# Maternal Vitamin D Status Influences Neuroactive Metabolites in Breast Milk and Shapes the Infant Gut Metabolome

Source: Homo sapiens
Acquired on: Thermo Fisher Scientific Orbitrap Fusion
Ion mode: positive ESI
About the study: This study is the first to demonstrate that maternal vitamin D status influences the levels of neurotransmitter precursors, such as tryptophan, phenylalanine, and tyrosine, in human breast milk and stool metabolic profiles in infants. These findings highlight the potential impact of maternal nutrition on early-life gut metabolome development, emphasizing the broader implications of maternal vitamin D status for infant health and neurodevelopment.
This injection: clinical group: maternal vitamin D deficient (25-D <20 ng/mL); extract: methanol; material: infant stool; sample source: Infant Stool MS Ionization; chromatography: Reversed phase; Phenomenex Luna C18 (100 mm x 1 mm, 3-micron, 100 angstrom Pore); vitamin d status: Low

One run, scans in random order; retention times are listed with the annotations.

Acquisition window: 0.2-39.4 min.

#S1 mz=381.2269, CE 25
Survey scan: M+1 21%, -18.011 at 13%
big peaks (over 30%) | 345.206 [C21H29O4+ (2 H2O lost)],363.217 [C21H31O5+ (H2O lost)]
mid-size peaks (10 to 30%) | 202.078,267.174 [C19H23O+],285.185 [C19H25O2+ (C2H8O4 lost)],327.196 [C21H27O3+ (3 H2O lost)],364.220,381.222
small peaks (up to 10%) | 87.092,145.101 [C11H13+],163.112 [C11H15O+],171.081 [C12H11O+],171.093,191.107,203.105,223.064,291.174 [C21H23O+ (H10O5 lost)],297.185 [C20H25O2+ (CH8O4 lost)],299.201 [C20H27O2+ (CH6O4 lost)],309.185 [C21H25O2+ (H8O4 lost)],328.198,346.209
#S2 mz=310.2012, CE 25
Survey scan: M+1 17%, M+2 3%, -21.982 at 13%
big peaks (over 30%) | 85.028 [C4H5O2+],310.201 [precursor]
mid-size peaks (10 to 30%) | 121.101 [C9H13+],202.078,247.025,251.128 [C14H19O4+ (C3H9N lost)]
small peaks (up to 10%) | 59.049 [C3H7O+],60.081 [C3H10N+],81.070 [C6H9+],86.032,130.895,139.111 [C9H15O+],149.096 [C10H13O+],157.050 [C7H9O4+],182.147,207.038,232.260,244.989,274.136,296.033
#S3 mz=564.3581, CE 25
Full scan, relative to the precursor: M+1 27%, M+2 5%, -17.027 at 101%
big peaks (over 30%) | 89.060 [C4H9O2+],133.086 [C6H13O3+],177.112 [C8H17O4+],547.334 [C24H51O13+ (NH3 lost)],564.359 [precursor]
mid-size peaks (10 to 30%) | 202.078,548.336
small peaks (up to 10%) | 87.044 [C4H7O2+],88.945,111.973,119.125,131.070 [C6H11O3+],133.145,134.089,165.212,221.138 [C10H21O5+],256.175,269.783,283.175,503.309
#S4 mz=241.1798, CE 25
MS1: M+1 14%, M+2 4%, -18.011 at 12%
big peaks (over 30%) | 57.070 [C4H9+],101.060 [C5H9O2+],111.044 [C6H7O2+],129.054 [C6H9O3+],202.078
mid-size peaks (10 to 30%) | 106.919,150.930,150.940,150.961,201.008,201.070
#S5 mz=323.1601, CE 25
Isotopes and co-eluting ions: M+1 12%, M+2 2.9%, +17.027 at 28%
big peaks (over 30%) | 124.076 [C7H10NO+]
small peaks (up to 10%) | 90.895,97.007,125.079,182.081,192.066 [C10H10NO3+],198.207,202.078,254.763,288.124,306.133 [C16H20NO5+ (NH3 lost)],323.160 [precursor]
#S6 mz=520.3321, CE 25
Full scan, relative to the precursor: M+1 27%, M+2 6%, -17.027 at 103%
big peaks (over 30%) | 89.060 [C4H9O2+],133.086 [C6H13O3+],177.112 [C8H17O4+],503.306 [C22H47O12+ (NH3 lost)],520.332 [precursor]
mid-size peaks (10 to 30%) | 299.061,504.310
small peaks (up to 10%) | 87.044 [C4H7O2+],88.011,90.064,131.070 [C6H11O3+],134.089,167.056,202.078,221.138 [C10H21O5+],223.063,251.763,283.175,300.061,309.190,415.251,459.279
#S7 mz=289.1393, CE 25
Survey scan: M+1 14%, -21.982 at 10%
big peaks (over 30%) | 106.050 [C3H8NO3+],156.102 [C8H14NO2+]
mid-size peaks (10 to 30%) | 60.044 [C2H6NO+],86.097 [C5H12N+],202.078,271.129 [C12H19N2O5+ (H2O lost)]
small peaks (up to 10%) | 69.070 [C5H9+],171.138 [C10H19O2+],227.200,263.105
#S8 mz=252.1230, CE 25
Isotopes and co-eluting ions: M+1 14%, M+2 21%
big peaks (over 30%) | 136.076 [C8H10NO+ tyrosine immonium],165.055 [C9H9O3+ (C4H9NO lost)],182.081 [C9H12NO3+ (C4H6O lost)]
mid-size peaks (10 to 30%) | 59.049,119.049 [C8H7O+],202.078
small peaks (up to 10%) | 98.984,123.044 [C7H7O2+],137.079,147.044 [C9H7O2+],147.112,206.118 [C12H16NO2+ (CH2O2 lost)]
#S9 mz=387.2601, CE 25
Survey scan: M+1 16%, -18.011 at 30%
big peaks (over 30%) | 86.097 [C5H12N+],270.181 [C13H24N3O3+],387.260 [precursor]
mid-size peaks (10 to 30%) | 129.055 [C6H9O3+],147.065 [C6H11O4+],346.238
small peaks (up to 10%) | 89.060,101.060 [C5H9O2+],111.044 [C6H7O2+],132.102 [C6H14NO2+],133.086,145.049 [C6H9O4+],202.078,211.143 [C11H19N2O2+],231.171,256.166 [C12H22N3O3+],271.186,301.943,317.212,347.241,370.235,371.231
#S10 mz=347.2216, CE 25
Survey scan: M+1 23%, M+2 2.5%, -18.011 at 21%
big peaks (over 30%) | 147.117 [C11H15+],269.190 [C19H25O+ (C2H6O3 lost)],311.200 [C21H27O2+ (2 H2O lost)],329.211 [C21H29O3+ (H2O lost)],347.221 [precursor]
mid-size peaks (10 to 30%) | 81.070 [C6H9+],105.070 [C8H9+],166.050,182.081,185.071,226.086,231.077,241.097,251.179 [C19H23+ (C2H8O4 lost)],287.102,287.200 [C19H27O2+ (C2H4O2 lost)],293.190 [C21H25O+ (3 H2O lost)],301.118,330.214
small peaks (up to 10%) | 119.085 [C9H11+],269.092,281.190 [C20H25O+ (CH6O3 lost)]
#S11 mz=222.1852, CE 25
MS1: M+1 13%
big peaks (over 30%) | 177.127 [C12H17O+ (C2H7N lost)],222.185 [precursor]
small peaks (up to 10%) | 119.085,137.096 [C9H13O+ (C5H11N lost)],149.133,178.131,202.078
#S12 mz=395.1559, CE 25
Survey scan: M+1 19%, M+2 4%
big peaks (over 30%) | 175.086 [C10H11N2O+],291.134 [C15H19N2O4+],335.124 [C16H19N2O6+ (CH4N2O lost)],352.150 [C16H22N3O6+ (HNCO lost)],378.130 [C17H20N3O7+ (NH3 lost)]
mid-size peaks (10 to 30%) | 147.091 [C9H11N2+],159.091 [C10H11N2+],202.078,217.097 [C12H13N2O2+],219.077 [C11H11N2O3+],379.134,395.157 [precursor]
small peaks (up to 10%) | 140.825,163.876,173.108 [C11H13N2+],181.915,247.143 [C14H19N2O2+],261.087 [C13H13N2O4+],279.188,336.127
#S13 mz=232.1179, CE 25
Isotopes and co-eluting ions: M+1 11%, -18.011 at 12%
big peaks (over 30%) | 84.044 [C4H6NO+],102.055 [C4H8NO2+],130.050 [C5H8NO3+],148.060 [C5H10NO4+ (C5H8O lost)]
mid-size peaks (10 to 30%) | 57.070 [C4H9+],85.065 [C5H9O+],202.078
small peaks (up to 10%) | 85.028 [C4H5O2+],138.080,201.090,202.094
#S14 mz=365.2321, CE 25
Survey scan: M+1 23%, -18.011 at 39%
big peaks (over 30%) | 147.117 [C11H15+],269.190 [C19H25O+ (C2H8O4 lost)],311.200 [C21H27O2+ (3 H2O lost)],329.211 [C21H29O3+ (2 H2O lost)],347.221 [C21H31O4+ (H2O lost)],365.232 [precursor]
mid-size peaks (10 to 30%) | 251.179 [C19H23+],293.190 [C21H25O+ (H8O4 lost)],330.214,348.225
small peaks (up to 10%) | 81.070 [C6H9+],105.070 [C8H9+],119.085 [C9H11+],135.117 [C10H15+],145.101 [C11H13+],148.120,263.164 [C16H23O3+],270.193,281.190 [C20H25O+ (CH8O4 lost)],285.185 [C19H25O2+ (C2H8O3 lost)],287.200 [C19H27O2+ (C2H6O3 lost)],312.204
#S15 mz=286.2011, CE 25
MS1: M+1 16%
big peaks (over 30%) | 85.028 [C4H5O2+],286.201 [precursor]
mid-size peaks (10 to 30%) | 227.128 [C12H19O4+ (C3H9N lost)]
small peaks (up to 10%) | 60.081 [C3H10N+],86.032,97.101 [C7H13+],125.096,144.102,177.068,202.078
#S16 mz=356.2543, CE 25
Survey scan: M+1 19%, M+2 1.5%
big peaks (over 30%) | 98.096 [C6H12N+],183.186 [C11H23N2+],211.180 [C12H23N2O+],239.175 [C13H23N2O2+]
mid-size peaks (10 to 30%) | 86.097 [C5H12N+],100.112 [C6H14N+],155.118 [C8H15N2O+]
small peaks (up to 10%) | 99.100,184.189,202.078,212.184,240.179,243.170 [C12H23N2O3+],356.254 [precursor]
#S17 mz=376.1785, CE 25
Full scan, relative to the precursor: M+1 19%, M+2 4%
big peaks (over 30%) | 376.179 [precursor]
mid-size peaks (10 to 30%) | 133.101 [C10H13+],135.117 [C10H15+],155.070 [C8H11O3+],159.117 [C12H15+],202.078,219.138 [C14H19O2+],237.148 [C14H21O3+],243.088,358.169 [C17H28NO5S+ (H2O lost)]
small peaks (up to 10%) | 81.070 [C6H9+],85.065 [C5H9O+],88.039 [C3H6NO2+],107.086 [C8H11+],111.044 [C6H7O2+],117.070 [C9H9+],122.027 [C3H8NO2S+],129.055 [C6H9O3+],131.086 [C10H11+],173.133 [C13H17+],177.127 [C12H17O+],183.117 [C14H15+]
#S18 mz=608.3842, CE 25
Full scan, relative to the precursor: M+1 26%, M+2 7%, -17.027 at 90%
big peaks (over 30%) | 89.060 [C4H9O2+],133.086 [C6H13O3+],591.359,608.386 [precursor]
mid-size peaks (10 to 30%) | 87.044 [C4H7O2+],177.112 [C8H17O4+],202.078,359.160,592.363
small peaks (up to 10%) | 94.048,106.062,119.052,131.070,171.935,221.138 [C10H21O5+],224.096,258.712,353.218,373.991
#S19 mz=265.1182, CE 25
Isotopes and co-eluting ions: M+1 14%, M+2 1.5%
big peaks (over 30%) | 130.050 [C5H8NO3+]
mid-size peaks (10 to 30%) | 84.044 [C4H6NO+],91.054 [C7H7+ benzyl/tropylium],129.066 [C5H9N2O2+],136.076 [C8H10NO+]
small peaks (up to 10%) | 83.060 [C4H7N2+],85.028,101.071 [C4H9N2O+],131.053,147.076 [C5H11N2O3+],202.078,225.043,247.107 [C13H15N2O3+ (H2O lost)],248.092 [C13H14NO4+ (NH3 lost)],265.118 [precursor]
#S20 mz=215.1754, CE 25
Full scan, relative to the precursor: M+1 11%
big peaks (over 30%) | 86.096 [C5H12N+],128.107 [C7H14NO+ (C4H9NO lost)],145.133 [C7H17N2O+ (C4H6O lost)],215.175 [precursor]
mid-size peaks (10 to 30%) | 156.138 [C9H18NO+ (C2H5NO lost)],173.165 [C9H21N2O+ (C2H2O lost)]
small peaks (up to 10%) | 71.049 [C4H7O+],72.044 [C3H6NO+],146.137,151.938,197.165 [C11H21N2O+ (H2O lost)],202.078

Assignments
S1 (381.2269): Composition C21H33O6+; not identified further. Likely class: Steroids and steroid derivatives. Confidence 1.00. Elutes at 12.96 min.
S2 (310.2012): CAR 10:3, C17H27NO4, [M+H]+; acylcarnitine by its class-specific fragments. Double-bond position and branching are not determined. Elutes at 12.94 min.
S3 (564.3581): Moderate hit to dodecaethylene glycol, C(COCCOCCOCCOCCOCCOCCOCCOCCOCCO)OCCOCCO; C24H50O13 as [M+NH4]+. The formula is firmer than the structure. (Organooxygen compounds). Elutes at 12.62 min.
S4 (241.1798): Composition C14H25O3+; not identified further. Another ion of the same compound would help confirm this. Elutes at 13.03 min.
S5 (323.1601): Ion formula probably C16H23N2O5+. Confidence 0.81. Elutes at 12.33 min.
S6 (520.3321): Tentative: undecaethylene glycol (C22H46O12, [M+NH4]+), OCCOCCOCCOCCOCCOCCOCCOCCOCCOCCOCCO, or a close isomer. Belongs to Organooxygen compounds. Elutes at 12.44 min.
S7 (289.1393): Ion C12H21N2O6+, likely [M+H]+ of C12H20N2O6; structure open. Elutes at 12.87 min.
S8 (252.1230): C13H17NO4, seen as [M+H]+. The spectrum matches Tyr-C4:0, CCCC(=O)NC(Cc1ccc(O)cc1)C(=O)O (MSI level 2). Elutes at 13.00 min.
S9 (387.2601): C18H35N4O5+ fits the precursor and fragments; [M+H]+ of C18H34N4O5. Structure not assigned. Elutes at 12.91 min.
S10 (347.2216): Composition C21H31O4+; not identified further. Likely class: Steroids and steroid derivatives. Confidence 1.00. Elutes at 12.34 min.
Possible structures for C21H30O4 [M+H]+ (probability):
  CC(=O)C1(O)CCC2C3C(=O)C=C4CC(O)CCC4(C)C3CCC21C (5%)
  CC(=O)C1CCC2C3=CC(=O)C4CC(O)C(O)CC4(C)C3CCC12C (5%)
  other (90%)
S11 (222.1852): Composition C14H24NO+; not identified further. Elutes at 13.04 min.
S12 (395.1559): Composition C17H23N4O7+; not identified further. Confidence 0.93. Elutes at 12.54 min.
S13 (232.1179): Ion C10H18NO5+, likely [M+H]+ of C10H17NO5; structure open. Likely class: Carboxylic acids and derivatives. Confidence 0.99. Elutes at 12.31 min.
Possible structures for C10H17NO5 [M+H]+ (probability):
  CC(C)CC(=O)NC(CCC(=O)O)C(=O)O (32%)
  Glu-C5:0, CCCCC(=O)NC(CCC(=O)O)C(=O)O (in silico) (3%)
  other (65%)
S14 (365.2321): Composition C21H33O5+; not identified further. Confidence 1.00. Elutes at 12.32 min.
S15 (286.2011): Composition C15H28NO4+; not identified further. Likely class: Fatty Acyls. Confidence 1.00. Elutes at 12.55 min.
S16 (356.2543): Ion formula probably C18H34N3O4+. Confidence 0.70. Elutes at 12.83 min.
S17 (376.1785): Ion formula probably C17H30NO6S+. Confidence 0.78. Elutes at 12.24 min.
S18 (608.3842): Tentative: HO-PEG13-OH (C26H54O14, [M+NH4]+), OCCOCCOCCOCCOCCOCCOCCOCCOCCOCCOCCOCCOCCO, or a close isomer. Elutes at 12.78 min.
S19 (265.1182): Putatively Phenylacetylglutamine (C13H16N2O4, [M+H]+): NC(=O)CCC(NC(=O)Cc1ccccc1)C(=O)O. (Carboxylic acids and derivatives). Elutes at 12.21 min.
S20 (215.1754): Level 3: related to the [M+H]+ ion of C4:0 N,N-diacyl cadaverine, CCCC(=O)NCCCCCNC(=O)CCC, with -C2H4 (-28.0313 Da). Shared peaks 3, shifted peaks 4. Likely C11H22N2O2, observed as [M+H]+. Elutes at 12.22 min.
